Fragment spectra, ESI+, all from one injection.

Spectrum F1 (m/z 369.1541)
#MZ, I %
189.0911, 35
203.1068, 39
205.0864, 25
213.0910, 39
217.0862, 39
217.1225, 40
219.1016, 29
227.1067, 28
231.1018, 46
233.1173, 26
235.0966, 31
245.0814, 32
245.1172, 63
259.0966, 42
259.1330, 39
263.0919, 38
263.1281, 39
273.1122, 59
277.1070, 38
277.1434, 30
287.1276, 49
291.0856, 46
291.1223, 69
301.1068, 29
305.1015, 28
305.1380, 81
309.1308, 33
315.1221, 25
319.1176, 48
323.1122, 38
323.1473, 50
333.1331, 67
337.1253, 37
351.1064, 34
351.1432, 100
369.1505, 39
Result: Likely formula C18H24O8 ([M+H]+, ion C18H25O8+). tR 13.2 min.

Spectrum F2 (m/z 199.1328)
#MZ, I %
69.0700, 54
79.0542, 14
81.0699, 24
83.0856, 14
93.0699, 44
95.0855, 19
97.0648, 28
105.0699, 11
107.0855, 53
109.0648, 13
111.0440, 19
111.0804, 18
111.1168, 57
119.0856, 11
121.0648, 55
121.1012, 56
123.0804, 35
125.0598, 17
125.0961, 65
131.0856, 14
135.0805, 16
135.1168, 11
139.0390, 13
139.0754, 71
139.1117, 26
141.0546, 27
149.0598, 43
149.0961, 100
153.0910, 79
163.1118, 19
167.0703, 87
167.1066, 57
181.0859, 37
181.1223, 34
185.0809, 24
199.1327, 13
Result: Ion formula C11H19O3+; adduct and structure open. tR 13.2 min.

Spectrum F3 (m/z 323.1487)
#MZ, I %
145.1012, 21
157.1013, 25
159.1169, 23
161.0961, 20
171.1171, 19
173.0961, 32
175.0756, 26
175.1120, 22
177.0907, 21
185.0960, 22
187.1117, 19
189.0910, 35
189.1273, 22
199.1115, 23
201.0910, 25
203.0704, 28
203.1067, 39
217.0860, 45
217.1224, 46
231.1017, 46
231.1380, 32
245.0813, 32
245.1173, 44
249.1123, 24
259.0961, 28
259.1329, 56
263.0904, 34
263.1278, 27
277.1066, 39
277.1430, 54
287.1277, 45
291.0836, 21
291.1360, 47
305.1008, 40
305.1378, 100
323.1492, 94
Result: Likely formula C17H22O6 ([M+H]+, ion C17H23O6+). tR 13.3 min.

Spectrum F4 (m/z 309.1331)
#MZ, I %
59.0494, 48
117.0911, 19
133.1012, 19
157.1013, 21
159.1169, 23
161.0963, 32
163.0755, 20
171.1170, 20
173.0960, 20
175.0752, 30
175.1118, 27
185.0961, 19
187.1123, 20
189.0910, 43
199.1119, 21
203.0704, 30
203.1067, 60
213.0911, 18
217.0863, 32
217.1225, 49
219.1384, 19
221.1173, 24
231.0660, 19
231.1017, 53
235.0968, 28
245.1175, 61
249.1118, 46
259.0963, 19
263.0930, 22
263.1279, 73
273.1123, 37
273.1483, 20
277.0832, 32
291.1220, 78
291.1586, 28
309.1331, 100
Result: Ion formula C16H21O6+; adduct and structure open. tR 13.3 min.

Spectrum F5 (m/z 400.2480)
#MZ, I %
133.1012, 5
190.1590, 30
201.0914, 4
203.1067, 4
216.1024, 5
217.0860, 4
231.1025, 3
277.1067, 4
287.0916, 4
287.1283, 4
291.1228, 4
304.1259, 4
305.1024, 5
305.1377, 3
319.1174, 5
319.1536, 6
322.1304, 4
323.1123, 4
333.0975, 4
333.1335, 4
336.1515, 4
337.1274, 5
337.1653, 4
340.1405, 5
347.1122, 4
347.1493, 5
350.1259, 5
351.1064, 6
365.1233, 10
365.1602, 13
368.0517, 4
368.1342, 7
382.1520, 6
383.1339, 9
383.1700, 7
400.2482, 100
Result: No confident match or formula. tR 13.3 min.

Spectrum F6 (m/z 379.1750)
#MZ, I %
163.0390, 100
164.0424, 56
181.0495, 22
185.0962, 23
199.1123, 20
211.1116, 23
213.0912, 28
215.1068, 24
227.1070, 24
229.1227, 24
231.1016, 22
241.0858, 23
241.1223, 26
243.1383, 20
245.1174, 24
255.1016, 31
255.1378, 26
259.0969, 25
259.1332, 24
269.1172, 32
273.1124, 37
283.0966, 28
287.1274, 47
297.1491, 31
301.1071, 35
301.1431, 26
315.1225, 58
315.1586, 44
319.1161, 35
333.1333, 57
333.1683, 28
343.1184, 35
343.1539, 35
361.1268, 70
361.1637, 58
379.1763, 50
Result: Ion formula C20H27O7+; adduct and structure open. tR 13.3 min.

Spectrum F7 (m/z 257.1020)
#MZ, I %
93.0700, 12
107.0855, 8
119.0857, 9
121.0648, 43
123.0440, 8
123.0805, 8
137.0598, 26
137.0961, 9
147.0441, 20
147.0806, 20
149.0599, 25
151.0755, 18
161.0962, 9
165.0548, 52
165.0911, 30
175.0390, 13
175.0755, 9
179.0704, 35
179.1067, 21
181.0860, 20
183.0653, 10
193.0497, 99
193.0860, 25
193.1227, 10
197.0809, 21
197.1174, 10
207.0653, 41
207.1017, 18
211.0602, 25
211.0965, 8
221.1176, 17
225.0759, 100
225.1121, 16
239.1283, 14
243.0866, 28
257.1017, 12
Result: Likely formula C12H16O6 ([M+H]+, ion C12H17O6+). tR 13.3 min.

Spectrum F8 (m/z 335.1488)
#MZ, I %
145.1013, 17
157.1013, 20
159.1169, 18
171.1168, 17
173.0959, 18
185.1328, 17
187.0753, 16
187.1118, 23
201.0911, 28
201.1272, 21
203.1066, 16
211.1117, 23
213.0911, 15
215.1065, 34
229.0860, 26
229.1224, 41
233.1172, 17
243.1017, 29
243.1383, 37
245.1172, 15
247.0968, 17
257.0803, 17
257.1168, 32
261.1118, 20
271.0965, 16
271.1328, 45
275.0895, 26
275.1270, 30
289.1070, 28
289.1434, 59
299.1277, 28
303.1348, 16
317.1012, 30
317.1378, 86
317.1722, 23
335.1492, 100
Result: Ion formula C18H23O6+; adduct and structure open. tR 13.4 min.

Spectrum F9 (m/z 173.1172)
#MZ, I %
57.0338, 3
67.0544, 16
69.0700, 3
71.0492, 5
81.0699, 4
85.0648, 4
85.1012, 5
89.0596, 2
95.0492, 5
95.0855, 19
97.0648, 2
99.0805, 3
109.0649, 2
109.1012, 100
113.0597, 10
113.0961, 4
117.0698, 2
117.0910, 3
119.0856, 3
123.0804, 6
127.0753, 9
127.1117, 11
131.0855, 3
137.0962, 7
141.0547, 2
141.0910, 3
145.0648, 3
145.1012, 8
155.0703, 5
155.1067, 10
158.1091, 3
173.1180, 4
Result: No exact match. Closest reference: FA 9:2 ([M+H]+ 155.1067), shifted by +18.0106 (+H2O). Ion formula C9H17O3+. The scaffold is a hypothesis. tR 13.4 min.

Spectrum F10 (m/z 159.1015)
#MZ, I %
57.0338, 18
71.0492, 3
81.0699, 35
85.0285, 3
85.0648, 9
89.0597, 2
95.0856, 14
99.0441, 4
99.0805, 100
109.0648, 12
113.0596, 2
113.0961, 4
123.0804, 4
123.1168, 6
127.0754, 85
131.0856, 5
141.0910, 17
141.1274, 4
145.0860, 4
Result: Ion formula C8H15O3+; adduct and structure open. tR 13.4 min.

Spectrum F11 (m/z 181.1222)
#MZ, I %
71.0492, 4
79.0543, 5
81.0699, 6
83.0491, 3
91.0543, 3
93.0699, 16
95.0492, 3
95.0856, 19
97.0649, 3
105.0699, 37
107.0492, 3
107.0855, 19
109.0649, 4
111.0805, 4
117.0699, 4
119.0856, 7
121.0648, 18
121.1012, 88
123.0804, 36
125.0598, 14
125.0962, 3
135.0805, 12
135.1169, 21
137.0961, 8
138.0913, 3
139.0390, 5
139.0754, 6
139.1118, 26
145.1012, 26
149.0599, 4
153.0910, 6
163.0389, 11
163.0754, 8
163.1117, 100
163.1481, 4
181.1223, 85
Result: Ion formula C11H17O2+; adduct and structure open. tR 13.4 min.

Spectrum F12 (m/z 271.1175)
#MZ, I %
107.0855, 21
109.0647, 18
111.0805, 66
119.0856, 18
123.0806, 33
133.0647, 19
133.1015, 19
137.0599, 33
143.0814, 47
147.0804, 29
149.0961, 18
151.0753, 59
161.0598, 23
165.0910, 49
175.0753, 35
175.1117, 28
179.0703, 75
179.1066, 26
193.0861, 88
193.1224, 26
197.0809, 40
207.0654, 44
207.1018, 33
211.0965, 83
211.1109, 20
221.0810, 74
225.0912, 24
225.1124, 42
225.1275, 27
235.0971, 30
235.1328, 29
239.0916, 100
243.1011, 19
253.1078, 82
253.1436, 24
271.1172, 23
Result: Ion formula C13H19O6+; adduct and structure open. tR 13.4 min.

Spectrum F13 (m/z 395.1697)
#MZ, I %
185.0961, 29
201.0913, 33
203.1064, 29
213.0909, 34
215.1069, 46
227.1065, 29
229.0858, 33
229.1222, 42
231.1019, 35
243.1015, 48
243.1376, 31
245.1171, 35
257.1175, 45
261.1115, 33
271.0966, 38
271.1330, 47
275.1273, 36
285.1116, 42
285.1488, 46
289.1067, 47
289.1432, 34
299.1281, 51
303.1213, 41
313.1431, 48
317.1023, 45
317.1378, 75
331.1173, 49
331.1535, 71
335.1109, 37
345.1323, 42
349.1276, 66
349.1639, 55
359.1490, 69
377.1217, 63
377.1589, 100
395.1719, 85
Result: Likely formula C20H26O8 ([M+H]+, ion C20H27O8+). tR 13.5 min.

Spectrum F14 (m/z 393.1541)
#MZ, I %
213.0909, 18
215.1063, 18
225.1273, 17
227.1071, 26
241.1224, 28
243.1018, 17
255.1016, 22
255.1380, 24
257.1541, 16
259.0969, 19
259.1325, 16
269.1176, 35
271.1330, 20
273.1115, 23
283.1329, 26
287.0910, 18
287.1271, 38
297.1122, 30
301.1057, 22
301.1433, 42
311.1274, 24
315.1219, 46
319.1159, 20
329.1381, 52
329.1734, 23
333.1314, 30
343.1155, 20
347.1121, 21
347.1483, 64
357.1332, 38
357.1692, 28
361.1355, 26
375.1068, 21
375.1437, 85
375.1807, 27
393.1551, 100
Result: Ion formula C20H25O8+; adduct and structure open. tR 13.5 min.

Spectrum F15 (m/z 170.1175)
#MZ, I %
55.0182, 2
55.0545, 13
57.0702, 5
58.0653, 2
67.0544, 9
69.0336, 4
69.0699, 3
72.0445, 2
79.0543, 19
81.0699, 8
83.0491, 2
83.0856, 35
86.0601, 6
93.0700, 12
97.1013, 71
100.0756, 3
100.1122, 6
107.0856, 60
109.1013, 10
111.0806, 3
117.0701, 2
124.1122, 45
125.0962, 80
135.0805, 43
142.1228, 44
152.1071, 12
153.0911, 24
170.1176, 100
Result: Ion formula C9H16NO2+; adduct and structure open. May be an in-source fragment. tR 13.5 min.

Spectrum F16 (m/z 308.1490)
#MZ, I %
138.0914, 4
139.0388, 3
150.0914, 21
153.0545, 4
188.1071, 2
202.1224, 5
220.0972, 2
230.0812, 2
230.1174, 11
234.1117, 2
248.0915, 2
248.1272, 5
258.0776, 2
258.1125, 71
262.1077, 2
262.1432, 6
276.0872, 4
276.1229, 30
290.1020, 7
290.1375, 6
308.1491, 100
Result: Likely formula C16H21NO5 ([M+H]+, ion C16H22NO5+). tR 13.5 min.

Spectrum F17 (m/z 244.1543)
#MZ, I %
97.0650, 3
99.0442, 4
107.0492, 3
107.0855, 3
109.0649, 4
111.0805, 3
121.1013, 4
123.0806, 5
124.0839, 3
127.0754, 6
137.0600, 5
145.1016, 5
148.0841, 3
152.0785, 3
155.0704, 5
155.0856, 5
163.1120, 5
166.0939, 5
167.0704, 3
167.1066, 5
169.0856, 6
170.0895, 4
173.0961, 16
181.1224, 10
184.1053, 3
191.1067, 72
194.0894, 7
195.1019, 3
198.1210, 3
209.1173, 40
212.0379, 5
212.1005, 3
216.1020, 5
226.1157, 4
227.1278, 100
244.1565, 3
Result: Ion formula C12H22NO4+; adduct and structure open. tR 13.5 min.

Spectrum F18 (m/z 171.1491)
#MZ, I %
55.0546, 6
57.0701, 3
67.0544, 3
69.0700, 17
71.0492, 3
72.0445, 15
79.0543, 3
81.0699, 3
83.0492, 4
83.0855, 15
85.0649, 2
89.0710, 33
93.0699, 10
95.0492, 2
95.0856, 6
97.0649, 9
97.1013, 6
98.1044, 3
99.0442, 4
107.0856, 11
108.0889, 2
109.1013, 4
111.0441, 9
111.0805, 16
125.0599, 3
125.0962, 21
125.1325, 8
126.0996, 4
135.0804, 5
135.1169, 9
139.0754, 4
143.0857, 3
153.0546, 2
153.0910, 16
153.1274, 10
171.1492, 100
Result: Likely formula C9H18N2O ([M+H]+, ion C9H19N2O+). tR 13.6 min.
Chance of each structure for C9H18N2O [M+H]+: 3-Cyclohexyl-1,1-dimethylurea, CN(C)C(=O)NC1CCCCC1 (0.22); none of these (0.78)

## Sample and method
Source given for the study: environmental samples
Material: algae extract 5% in marine DOM
Extract: PPL solid-phase extraction
Method: laboratory 24
Dataset: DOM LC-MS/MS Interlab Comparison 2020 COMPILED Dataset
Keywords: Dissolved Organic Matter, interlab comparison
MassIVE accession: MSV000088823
